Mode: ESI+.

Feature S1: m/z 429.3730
165.0910 100 C10H13O2+
205.1228 18 C13H17O2+
429.3717 13 C29H49O2+ precursor
177.0912 13 C11H13O2+
166.0952 11
163.1127 11 C11H15O+
164.0842 10 C10H12O2+•
149.0967 10 C10H13O+
191.1071 10 C12H15O2+
219.1373 7
137.0961 5 C9H13O+
175.1118 4 C12H15O+
135.0804 4
109.1029 3
233.1560 3
167.0697 3
165.0574 3
206.1283 3
201.1303 3
136.0863 3
139.0767 3
177.1286 2
ID: The ion is C29H49O2+. Likely class: Prenol lipids. Eluted at 9.5 min.

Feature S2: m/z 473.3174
361.1925 100 C21H30O3P+
305.1300 49 C17H22O3P+
362.1965 25
417.2572 23 C25H38O3P+ (C4H8 lost)
249.0681 20 C13H14O3P+
306.1323 12
418.2585 8
363.2002 4
361.1282 3
473.3136 2 C29H46O3P+ precursor
173.0352 2
ID: Ion C29H46O3P+, likely [M+H]+ of C29H45O3P; structure open. Eluted at 9.8 min.
Possible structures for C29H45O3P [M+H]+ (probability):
CC(C)(C)c1ccc(OP(C)(=O)Oc2ccc(C(C)(C)C)cc2C(C)(C)C)c(C(C)(C)C)c1 (0.25)
bis(2,4-ditert-butylphenyl) methyl phosphite, COP(Oc1ccc(C(C)(C)C)cc1C(C)(C)C)Oc1ccc(C(C)(C)C)cc1C(C)(C)C (0.14)
Cc1cc(C(C)(C)C)c(OP(O)Oc2ccc(C(C)(C)C)cc2C(C)(C)C)c(C(C)(C)C)c1 (0.11)
none of these (0.50)

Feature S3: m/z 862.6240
264.2690 100 C18H34N+
520.5101 60 C34H66NO2+
521.5121 25
265.2716 20
165.0909 16
282.2794 16 C18H36NO+
307.2645 16
502.4998 12 C34H64NO+
844.6135 11 C46H86NO12+ (H2O lost)
252.2698 11 C17H34N+
503.5046 7
845.6213 6
858.7389 5
490.4976 5 C33H64NO+
522.5156 4
308.2645 4
166.0932 4
283.2833 4
263.2378 4
429.3701 3
256.2642 3 C16H34NO+
167.0692 3
ID: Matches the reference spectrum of Hex2Cer 18:1;O2/16:0: C46H87NO13, ion [M+H]+. Double-bond positions are not determined. Belongs to dihexosylceramide. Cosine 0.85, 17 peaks. Eluted at 10.1 min.

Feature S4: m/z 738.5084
184.0739 100 C5H15NO4P+
597.4904 81 C39H65O4+
598.4883 39
307.2641 18 C20H35O2+
185.0749 17
599.4965 13
735.5712 11
601.5116 7
263.2329 6
135.1168 6 C10H15+
306.2834 5
123.1181 5 C9H15+
495.4421 4 C31H59O4+
93.0706 4 C7H9+
335.2542 4
304.2679 4
337.2621 4
95.0870 3
ID: The ion is C41H73NO8P+. Likely class: Glycerophospholipids. Eluted at 10.1 min.

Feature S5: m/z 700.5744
264.2689 100 C18H34N+
265.2712 20
520.5082 19 C34H66NO2+
282.2802 15 C18H36NO+
682.5649 11 C40H76NO7+ (H2O lost)
521.5113 10
252.2703 10
184.0731 8
502.4971 6
165.0911 6 C10H13O2+
683.5645 4
504.5125 3
490.4982 3
283.2835 2
236.2378 2
ID: Lipid: HexCer 18:1;O2/16:0 (C40H77NO8, [M+H]+). Eluted at 10.4 min.

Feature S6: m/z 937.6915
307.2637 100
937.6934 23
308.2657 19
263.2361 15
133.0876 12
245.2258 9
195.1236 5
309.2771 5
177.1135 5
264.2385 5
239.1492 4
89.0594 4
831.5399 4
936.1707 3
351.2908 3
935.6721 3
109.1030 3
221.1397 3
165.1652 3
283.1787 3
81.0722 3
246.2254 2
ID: Unassigned. Eluted at 11.1 min.

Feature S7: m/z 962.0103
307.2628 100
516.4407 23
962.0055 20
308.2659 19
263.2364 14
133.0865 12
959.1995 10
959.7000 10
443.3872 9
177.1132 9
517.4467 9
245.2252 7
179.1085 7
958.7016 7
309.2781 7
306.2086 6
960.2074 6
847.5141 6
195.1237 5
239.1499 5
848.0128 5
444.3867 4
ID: Unknown. Eluted at 11.1 min.

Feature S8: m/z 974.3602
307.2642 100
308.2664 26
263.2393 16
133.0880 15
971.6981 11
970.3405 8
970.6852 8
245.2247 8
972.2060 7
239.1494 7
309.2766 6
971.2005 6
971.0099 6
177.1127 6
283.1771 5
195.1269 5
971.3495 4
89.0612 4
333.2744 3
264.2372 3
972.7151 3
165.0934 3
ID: Unknown. Eluted at 11.2 min.

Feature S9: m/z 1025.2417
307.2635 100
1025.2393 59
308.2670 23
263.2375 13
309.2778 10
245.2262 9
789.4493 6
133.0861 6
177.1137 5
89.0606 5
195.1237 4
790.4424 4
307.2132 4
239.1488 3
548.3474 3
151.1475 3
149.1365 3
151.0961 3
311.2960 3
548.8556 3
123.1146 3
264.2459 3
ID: No confident match or formula. Eluted at 11.5 min.

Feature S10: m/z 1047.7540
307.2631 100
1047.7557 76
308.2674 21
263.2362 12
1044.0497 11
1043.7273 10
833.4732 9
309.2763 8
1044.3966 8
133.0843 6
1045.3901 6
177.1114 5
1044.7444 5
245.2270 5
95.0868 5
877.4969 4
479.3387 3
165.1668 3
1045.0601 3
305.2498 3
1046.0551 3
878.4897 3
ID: Not annotated. Eluted at 12.1 min.

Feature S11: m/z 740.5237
599.5045 100 C39H67O4+
600.5067 44
601.5043 10
307.2652 6
365.1069 4
184.0736 4
263.2367 4
265.2557 4
95.0878 3
261.2191 3
603.5327 3
81.0725 3
164.0082 2
339.2925 2
123.1205 2
597.4790 2
308.2965 2
245.2265 2
ID: PE 36:4, C41H74NO8P, [M+H]+; phosphatidylethanolamine by its class-specific fragments. Eluted at 13.1 min.

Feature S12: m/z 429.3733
165.0909 100 C10H13O2+
205.1225 16 C13H17O2+
177.0917 15 C11H13O2+
191.1063 13 C12H15O2+
163.1122 13 C11H15O+
429.3734 13 C29H49O2+ precursor
166.0950 11
149.0960 10 C10H13O+
164.0835 7
219.1391 6 C14H19O2+
137.0961 6 C9H13O+
233.1534 5 C15H21O2+
175.1118 4 C12H15O+
201.1268 3
135.0809 3
178.0939 3
187.1109 3
159.1165 2
177.1274 2
247.1670 2
303.2311 2
289.2193 2
ID: The ion is C29H49O2+. Likely class: Prenol lipids. Eluted at 13.2 min.

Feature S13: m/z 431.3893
165.0913 100 C10H13O2+
166.0952 18
164.0821 10
137.0924 7
431.3888 5 C29H51O2+ precursor
205.1233 4
ID: alpha-Tocopherol, Cc1c(C)c2c(c(C)c1O)CCC(C)(CCCC(C)CCCC(C)CCCC(C)C)O2 or a close isomer (C29H50O2, [M+H]+). Likely class: Prenol lipids. Eluted at 13.6 min.

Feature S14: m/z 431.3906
165.0918 100 C10H13O2+
166.0954 14
164.0830 10 C10H12O2+•
137.0954 7
ID: alpha-Tocopherol, Cc1c(C)c2c(c(C)c1O)CCC(C)(CCCC(C)CCCC(C)CCCC(C)C)O2 or a close isomer (C29H50O2, [M+H]+). Likely class: Prenol lipids. Eluted at 14.0 min.

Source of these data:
Source given for the study: food metagenome
MS platform: maXis
Study design: Untargeted LC-MS/MS metabolomics of non-fermented liquid foods and beverages such as sauces, juices, milks and sodas, from the Global FoodOmics project. Samples are ethanol extracts of diverse food items, with blanks and a standard mix as controls.
Method: C18 RP-UHPLC, positive mode, maXis Impact
Extract: ethanol
Material: Milk_cows_fluid_whole
Study: GFOP - Food - Plate8 normalLQ
Accession: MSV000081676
